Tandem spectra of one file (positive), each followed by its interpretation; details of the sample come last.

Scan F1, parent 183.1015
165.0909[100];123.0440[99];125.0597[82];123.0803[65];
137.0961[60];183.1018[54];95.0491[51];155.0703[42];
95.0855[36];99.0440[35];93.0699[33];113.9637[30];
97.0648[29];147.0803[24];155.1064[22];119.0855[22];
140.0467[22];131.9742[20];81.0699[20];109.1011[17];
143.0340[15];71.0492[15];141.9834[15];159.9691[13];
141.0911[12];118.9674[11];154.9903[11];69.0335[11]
Ion formula C10H15O3+; adduct and structure open. (p = 1.00). Retention time: 345 s.
Peak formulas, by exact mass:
- m/z 183.1018 C10H15O3+ (precursor)
- m/z 165.0909 C10H13O2+ loss of H2O
- m/z 155.1064 C9H15O2+ loss of CO
- m/z 155.0703 C8H11O3+ loss of C2H4
- m/z 147.0803 C10H11O+ loss of 2 H2O
- m/z 141.0911 C8H13O2+ loss of C2H2O
- m/z 140.0467 C7H8O3+•
- m/z 137.0961 C9H13O+ loss of CH2O2
- m/z 125.0597 C7H9O2+ loss of C3H6O
- m/z 123.0803 C8H11O+ loss of C2H4O2
- m/z 123.0440 C7H7O2+ loss of C3H8O
- m/z 119.0855 C9H11+ loss of CH2O2 + H2O
- m/z 109.1011 C8H13+ loss of C2H2O3
- m/z 99.0440 C5H7O2+ loss of C5H8O
- m/z 97.0648 C6H9O+ loss of C4H6O2
- m/z 95.0855 C7H11+ loss of C3H4O3
- m/z 95.0491 C6H7O+ loss of C4H8O2
- m/z 93.0699 C7H9+ loss of C3H6O3
- m/z 81.0699 C6H9+
- m/z 71.0492 C4H7O+
- m/z 69.0335 C4H5O+

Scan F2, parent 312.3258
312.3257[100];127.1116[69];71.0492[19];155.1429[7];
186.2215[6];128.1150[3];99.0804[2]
Ion formula C20H42NO+; adduct and structure open. (p = 0.93). Retention time: 343 s.
Peak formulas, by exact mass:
- m/z 312.3257 C20H42NO+ (precursor)
- m/z 186.2215 C12H28N+
- m/z 155.1429 C10H19O+
- m/z 127.1116 C8H15O+
- m/z 71.0492 C4H7O+

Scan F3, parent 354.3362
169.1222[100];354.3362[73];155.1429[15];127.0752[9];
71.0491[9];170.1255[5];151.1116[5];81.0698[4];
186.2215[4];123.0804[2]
Ion formula C22H44NO2+; adduct and structure open. (p = 0.99). Retention time: 344 s.
Peak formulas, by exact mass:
- m/z 354.3362 C22H44NO2+ (precursor)
- m/z 186.2215 C12H28N+
- m/z 169.1222 C10H17O2+
- m/z 155.1429 C10H19O+
- m/z 151.1116 C10H15O+
- m/z 127.0752 C7H11O2+
- m/z 81.0698 C6H9+
- m/z 71.0491 C4H7O+

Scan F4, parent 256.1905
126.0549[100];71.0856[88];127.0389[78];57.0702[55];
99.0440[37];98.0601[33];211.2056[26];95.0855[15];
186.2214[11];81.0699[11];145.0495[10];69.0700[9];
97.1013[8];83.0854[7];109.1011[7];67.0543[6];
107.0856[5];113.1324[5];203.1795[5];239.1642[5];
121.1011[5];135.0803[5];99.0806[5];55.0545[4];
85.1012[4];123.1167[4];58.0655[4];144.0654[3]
C14H26NO3+; most likely C14H25NO3 as [M+H]+. No structure assigned. (p = 0.92). Retention time: 344 s.
Peak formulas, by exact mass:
- m/z 239.1642 C14H23O3+ loss of NH3
- m/z 135.0803 C9H11O+
- m/z 127.0389 C6H7O3+
- m/z 126.0549 C6H8NO2+
- m/z 121.1011 C9H13+
- m/z 113.1324 C8H17+
- m/z 109.1011 C8H13+
- m/z 107.0856 C8H11+
- m/z 99.0806 C6H11O+
- m/z 99.0440 C5H7O2+
- m/z 98.0601 C5H8NO+
- m/z 97.1013 C7H13+
- m/z 95.0855 C7H11+
- m/z 83.0854 C6H11+
- m/z 81.0699 C6H9+
- m/z 71.0856 C5H11+
- m/z 69.0700 C5H9+
- m/z 67.0543 C5H7+
- m/z 57.0702 C4H9+
- m/z 55.0545 C4H7+

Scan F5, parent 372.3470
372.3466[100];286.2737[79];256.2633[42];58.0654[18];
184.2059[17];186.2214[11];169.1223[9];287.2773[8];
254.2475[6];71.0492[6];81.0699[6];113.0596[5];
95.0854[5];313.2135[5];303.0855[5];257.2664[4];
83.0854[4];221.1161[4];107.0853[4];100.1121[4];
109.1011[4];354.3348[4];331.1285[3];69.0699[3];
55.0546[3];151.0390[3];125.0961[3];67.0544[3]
Ion formula C22H46NO3+; adduct and structure open. (p = 0.97). Retention time: 340 s.
Peak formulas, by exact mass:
- m/z 372.3466 C22H46NO3+ (precursor)
- m/z 286.2737 C17H36NO2+ loss of C5H10O
- m/z 256.2633 C16H34NO+
- m/z 254.2475 C16H32NO+
- m/z 186.2214 C12H28N+
- m/z 184.2059 C12H26N+
- m/z 169.1223 C10H17O2+
- m/z 113.0596 C6H9O2+
- m/z 109.1011 C8H13+
- m/z 107.0853 C8H11+
- m/z 100.1121 C6H14N+
- m/z 95.0854 C7H11+
- m/z 83.0854 C6H11+
- m/z 81.0699 C6H9+
- m/z 71.0492 C4H7O+
- m/z 69.0699 C5H9+
- m/z 58.0654 C3H8N+
- m/z 55.0546 C4H7+

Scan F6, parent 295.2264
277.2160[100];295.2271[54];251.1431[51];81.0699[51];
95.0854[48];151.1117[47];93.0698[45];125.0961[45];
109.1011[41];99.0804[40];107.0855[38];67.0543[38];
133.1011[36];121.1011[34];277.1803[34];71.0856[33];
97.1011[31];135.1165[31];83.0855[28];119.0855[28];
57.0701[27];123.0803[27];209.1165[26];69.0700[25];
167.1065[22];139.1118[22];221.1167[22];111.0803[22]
Ion formula C18H31O3+; adduct and structure open. (p = 1.00). Retention time: 340 s.
Peak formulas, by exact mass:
- m/z 295.2271 C18H31O3+ (precursor)
- m/z 277.2160 C18H29O2+ loss of H2O
- m/z 209.1165 C12H17O3+ loss of C6H14
- m/z 167.1065 C10H15O2+
- m/z 151.1117 C10H15O+
- m/z 139.1118 C9H15O+
- m/z 135.1165 C10H15+
- m/z 133.1011 C10H13+
- m/z 125.0961 C8H13O+
- m/z 123.0803 C8H11O+
- m/z 121.1011 C9H13+
- m/z 119.0855 C9H11+
- m/z 111.0803 C7H11O+
- m/z 109.1011 C8H13+
- m/z 107.0855 C8H11+
- m/z 99.0804 C6H11O+
- m/z 97.1011 C7H13+
- m/z 95.0854 C7H11+
- m/z 93.0698 C7H9+
- m/z 83.0855 C6H11+
- m/z 81.0699 C6H9+
- m/z 71.0856 C5H11+
- m/z 69.0700 C5H9+
- m/z 67.0543 C5H7+
- m/z 57.0701 C4H9+

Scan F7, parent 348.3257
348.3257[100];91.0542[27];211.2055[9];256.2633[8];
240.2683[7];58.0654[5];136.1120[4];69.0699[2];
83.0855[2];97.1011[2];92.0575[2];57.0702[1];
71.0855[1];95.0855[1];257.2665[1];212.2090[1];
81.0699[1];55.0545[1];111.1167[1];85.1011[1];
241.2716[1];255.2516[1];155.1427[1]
C23H42NO+; most likely C23H42NO as [M]+. No structure assigned. Class: Benzene and substituted derivatives. (p = 0.90). Retention time: 344 s.
Peak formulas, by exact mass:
- m/z 348.3257 C23H42NO+ (precursor)
- m/z 256.2633 C16H34NO+ loss of C7H8
- m/z 240.2683 C16H34N+
- m/z 211.2055 C14H27O+
- m/z 136.1120 C9H14N+
- m/z 97.1011 C7H13+
- m/z 95.0855 C7H11+
- m/z 91.0542 C7H7+
- m/z 83.0855 C6H11+
- m/z 71.0855 C5H11+
- m/z 69.0699 C5H9+
- m/z 58.0654 C3H8N+
- m/z 57.0702 C4H9+
Possible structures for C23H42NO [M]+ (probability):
- CCCCCCCCCCCCC(O)C[N+](C)(C)Cc1ccccc1 (in silico): 0.08
- CC(O)CCCCCCCCCCCC[N+](C)(C)Cc1ccccc1 (in silico): 0.03
- other: 0.89

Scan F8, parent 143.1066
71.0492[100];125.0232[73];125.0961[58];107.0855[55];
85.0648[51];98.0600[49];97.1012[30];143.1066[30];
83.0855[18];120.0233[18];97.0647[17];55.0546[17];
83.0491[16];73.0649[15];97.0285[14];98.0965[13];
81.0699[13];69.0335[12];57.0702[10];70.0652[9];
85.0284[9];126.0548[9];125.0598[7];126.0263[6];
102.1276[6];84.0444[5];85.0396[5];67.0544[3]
Ion formula C8H15O2+; adduct and structure open. (p = 1.00). Retention time: 337 s.
Peak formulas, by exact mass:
- m/z 143.1066 C8H15O2+ (precursor)
- m/z 125.0961 C8H13O+ loss of H2O
- m/z 107.0855 C8H11+ loss of 2 H2O
- m/z 97.1012 C7H13+ loss of CH2O2
- m/z 97.0647 C6H9O+ loss of C2H6O
- m/z 85.0648 C5H9O+ loss of C3H6O
- m/z 85.0284 C4H5O2+ loss of C4H10
- m/z 83.0855 C6H11+ loss of C2H4O2
- m/z 83.0491 C5H7O+ loss of C3H8O
- m/z 81.0699 C6H9+ loss of C2H6O2
- m/z 73.0649 C4H9O+ loss of C4H6O
- m/z 71.0492 C4H7O+ loss of C4H8O
- m/z 69.0335 C4H5O+ loss of C4H10O
- m/z 57.0702 C4H9+ loss of C4H6O2
- m/z 55.0546 C4H7+ loss of C4H8O2

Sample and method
Source given for the study: built environment
MS platform: Q Exactive
Sample: surface location: water_fountain; method: C18 positive ESI Q Exactive Plus; extract: 50% ethanol; material: metal surface swab; setting: teaching building
Data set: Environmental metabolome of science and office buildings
